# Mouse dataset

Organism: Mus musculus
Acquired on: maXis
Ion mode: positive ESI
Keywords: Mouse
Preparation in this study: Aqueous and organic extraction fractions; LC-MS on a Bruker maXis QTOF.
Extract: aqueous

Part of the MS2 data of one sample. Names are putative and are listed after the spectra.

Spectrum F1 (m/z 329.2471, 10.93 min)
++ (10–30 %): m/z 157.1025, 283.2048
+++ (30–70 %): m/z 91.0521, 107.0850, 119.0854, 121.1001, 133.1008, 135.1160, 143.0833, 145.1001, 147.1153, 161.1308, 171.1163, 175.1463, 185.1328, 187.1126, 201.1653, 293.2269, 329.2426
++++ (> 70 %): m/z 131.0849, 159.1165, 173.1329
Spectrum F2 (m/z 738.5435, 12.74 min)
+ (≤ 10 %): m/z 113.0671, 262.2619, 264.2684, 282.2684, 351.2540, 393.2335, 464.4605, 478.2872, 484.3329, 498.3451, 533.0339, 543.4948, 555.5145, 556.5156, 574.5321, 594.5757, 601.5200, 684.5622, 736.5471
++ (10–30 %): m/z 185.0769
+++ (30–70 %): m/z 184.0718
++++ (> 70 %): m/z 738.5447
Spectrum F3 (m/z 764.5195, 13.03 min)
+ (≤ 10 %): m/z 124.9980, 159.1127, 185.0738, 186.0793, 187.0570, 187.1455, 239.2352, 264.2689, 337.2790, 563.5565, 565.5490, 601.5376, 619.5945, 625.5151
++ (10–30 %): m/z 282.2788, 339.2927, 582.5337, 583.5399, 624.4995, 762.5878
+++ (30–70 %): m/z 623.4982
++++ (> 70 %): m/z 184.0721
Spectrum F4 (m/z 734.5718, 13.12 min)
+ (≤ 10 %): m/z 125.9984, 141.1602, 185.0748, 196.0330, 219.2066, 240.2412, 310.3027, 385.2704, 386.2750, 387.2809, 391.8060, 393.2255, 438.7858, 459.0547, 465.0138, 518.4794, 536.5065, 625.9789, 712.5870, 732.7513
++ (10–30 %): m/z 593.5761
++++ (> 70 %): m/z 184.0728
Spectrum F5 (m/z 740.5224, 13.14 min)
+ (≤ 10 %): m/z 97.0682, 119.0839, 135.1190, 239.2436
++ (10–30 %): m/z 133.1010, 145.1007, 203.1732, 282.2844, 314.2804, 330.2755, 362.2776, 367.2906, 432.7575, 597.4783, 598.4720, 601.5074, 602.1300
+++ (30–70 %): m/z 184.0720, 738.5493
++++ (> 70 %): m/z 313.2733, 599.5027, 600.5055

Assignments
F1 (329.2471): The ion is C22H33O2+. Confidence 1.00.
Annotated peaks: 107.0850 C8H11+; 119.0854 C9H11+; 121.1001 C9H13+; 131.0849 C10H11+; 133.1008 C10H13+; 135.1160 C10H15+; 143.0833 C11H11+; 145.1001 C11H13+; 147.1153 C11H15+; 159.1165 C12H15+; 161.1308 C12H17+; 171.1163 C13H15+; 175.1463 C13H19+; 283.2048 C20H27O+; 329.2426 precursor
F2 (738.5435): Level 3: PC O-34:5 | C42H76NO7P | [M+H]+. Sum composition; the individual chains are not resolved.
Annotated peaks: 184.0718 C5H15NO4P+; 264.2684 C18H34N+; 351.2540 C24H33NO+•; 478.2872 C23H45NO7P+; 484.3329 C23H51NO7P+; 498.3451 C28H51O5P+•; 738.5447 precursor
F3 (764.5195): The ion is C43H75NO8P+. Likely class: Glycerophospholipids. Confidence 0.97.
Annotated peaks: 124.9980 C2H6O4P+; 184.0721 C5H15NO4P+; 187.1455 C14H19+; 239.2352 C16H31O+; 264.2689 C18H34N+; 282.2788 C18H36NO+; 583.5399 C40H71O2+; 625.5151 C41H69O4+
F4 (734.5718): [M+H]+ of PC 32:0, C40H80NO8P (rule-based lipid annotation). Sum composition; the individual chains are not resolved.
Annotated peaks: 184.0728 C5H15NO4P+
F5 (740.5224): The ion is C41H75NO8P+. Likely class: Glycerophospholipids.
Annotated peaks: 119.0839 C9H11+; 133.1010 C10H13+; 145.1007 C11H13+; 184.0720 C5H15NO4P+; 313.2733 C19H37O3+; 314.2804 C22H36N+; 330.2755 C22H36NO+; 362.2776 C19H41NO3P+; 599.5027 C39H67O4+; 600.5055 C35H71NO4P+
